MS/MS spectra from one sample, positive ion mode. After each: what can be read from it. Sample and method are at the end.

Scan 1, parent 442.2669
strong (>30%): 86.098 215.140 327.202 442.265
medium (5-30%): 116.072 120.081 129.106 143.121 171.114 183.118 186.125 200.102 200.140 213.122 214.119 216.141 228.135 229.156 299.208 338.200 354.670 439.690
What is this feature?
C20H36N5O6+; most likely C20H35N5O6 as [M+H]+. No structure assigned. Eluted at 174 s.
Annotated peaks: 116.072: C5H10NO2+; 120.081: C8H10N+; 171.114: C8H15N2O2+; 183.118: C14H15+; 186.125: C8H16N3O2+; 200.140: C9H18N3O2+; 213.122: C8H15N5O2+•; 214.119: C9H16N3O3+; 215.140: C10H19N2O3+; 228.135: C10H18N3O3+; 229.156: C11H21N2O3+; 299.208: C14H27N4O3+; 338.200: C19H24N5O+; 442.265: C20H36N5O6+ precursor

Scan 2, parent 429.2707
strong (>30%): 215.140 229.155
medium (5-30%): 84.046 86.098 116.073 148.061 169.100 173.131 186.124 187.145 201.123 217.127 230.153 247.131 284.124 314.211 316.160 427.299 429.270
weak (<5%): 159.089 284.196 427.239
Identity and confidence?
The ion is C20H37N4O6+. Eluted at 171 s.
Annotated peaks: 148.061: C5H10NO4+; 159.089: C5H11N4O2+; 186.124: C8H16N3O2+; 187.145: C9H19N2O2+; 215.140: C10H19N2O3+; 229.155: C11H21N2O3+; 247.131: C10H19N2O5+; 429.270: C20H37N4O6+ precursor

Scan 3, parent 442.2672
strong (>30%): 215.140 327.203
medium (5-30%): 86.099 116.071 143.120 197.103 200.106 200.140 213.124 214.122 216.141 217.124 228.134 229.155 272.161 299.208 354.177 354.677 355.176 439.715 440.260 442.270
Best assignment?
C20H36N5O6+; most likely C20H35N5O6 as [M+H]+. No structure assigned. Eluted at 173 s.
Annotated peaks: 116.071: C5H10NO2+; 197.103: C7H17O6+; 200.140: C9H18N3O2+; 213.124: C10H17N2O3+; 215.140: C10H19N2O3+; 217.124: C14H17O2+; 229.155: C11H21N2O3+; 272.161: C12H22N3O4+; 299.208: C14H27N4O3+; 327.203: C15H27N4O4+; 354.177: C15H24N5O5+; 442.270: C20H36N5O6+ precursor

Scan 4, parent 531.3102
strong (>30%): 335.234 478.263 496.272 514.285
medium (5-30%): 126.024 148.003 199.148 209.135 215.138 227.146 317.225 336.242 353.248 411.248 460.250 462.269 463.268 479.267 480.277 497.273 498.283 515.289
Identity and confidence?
C26H47N2O7S+; most likely C26H43NO7S as [M+NH4]+. No structure assigned. Likely class: Steroids and steroid derivatives. Eluted at 247 s.
Annotated peaks: 335.234: C19H31N2O3+; 336.242: C19H32N2O3+•; 411.248: C25H35N2OS+; 460.250: C23H40O7S+•; 478.263: C26H40NO5S+; 514.285: C26H44NO7S+
Chance of each structure for C26H43NO7S [M+NH4]+: 19% 7-oxo-taurodeoxycholate, CC(CCC(=O)NCCS(=O)(=O)O)C1CCC2C3C(=O)CC4CC(O)CCC4(C)C3CC(O)C12C; 81% something else

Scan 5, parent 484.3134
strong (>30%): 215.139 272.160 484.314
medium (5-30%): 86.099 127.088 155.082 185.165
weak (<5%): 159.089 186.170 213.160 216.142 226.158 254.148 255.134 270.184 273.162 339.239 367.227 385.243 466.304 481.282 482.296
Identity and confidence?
C23H42N5O6+; most likely C23H41N5O6 as [M+H]+. No structure assigned. Likely class: Polypeptides. Eluted at 174 s.
Annotated peaks: 155.082: C7H11N2O2+; 213.160: C11H21N2O2+; 215.139: C10H19N2O3+; 255.134: C12H19N2O4+; 466.304: C23H40N5O5+; 484.314: C23H42N5O6+ precursor
Chance of each structure for C23H41N5O6 [M+H]+: 21% CC(C)CC(NC(=O)C(N)C(C)C)C(=O)NCC(=O)N1CCCC1C(=O)NC(C(=O)O)C(C)C; 6% CCC(C)C(NC(=O)C(N)C(C)C)C(=O)NCC(=O)N1CCCC1C(=O)NC(C(=O)O)C(C)C (in silico); 3% CCC(C)C(N)C(=O)NC(C(=O)NCC(=O)N1CCCC1C(=O)NC(C(=O)O)C(C)C)C(C)C (in silico); 70% something else

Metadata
Sample origin: Mus musculus
MS platform: maXis
Material: feces
Method: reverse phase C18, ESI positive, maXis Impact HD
Antibiotics: none
Time: 11 months
Genotype: Cd8a knockout
Treatment: high-fat diet
Strain: C57Bl/6
Health: SI, NASH, obese, CD8KO
Extract: ethanol-water (9:1)
Dataset: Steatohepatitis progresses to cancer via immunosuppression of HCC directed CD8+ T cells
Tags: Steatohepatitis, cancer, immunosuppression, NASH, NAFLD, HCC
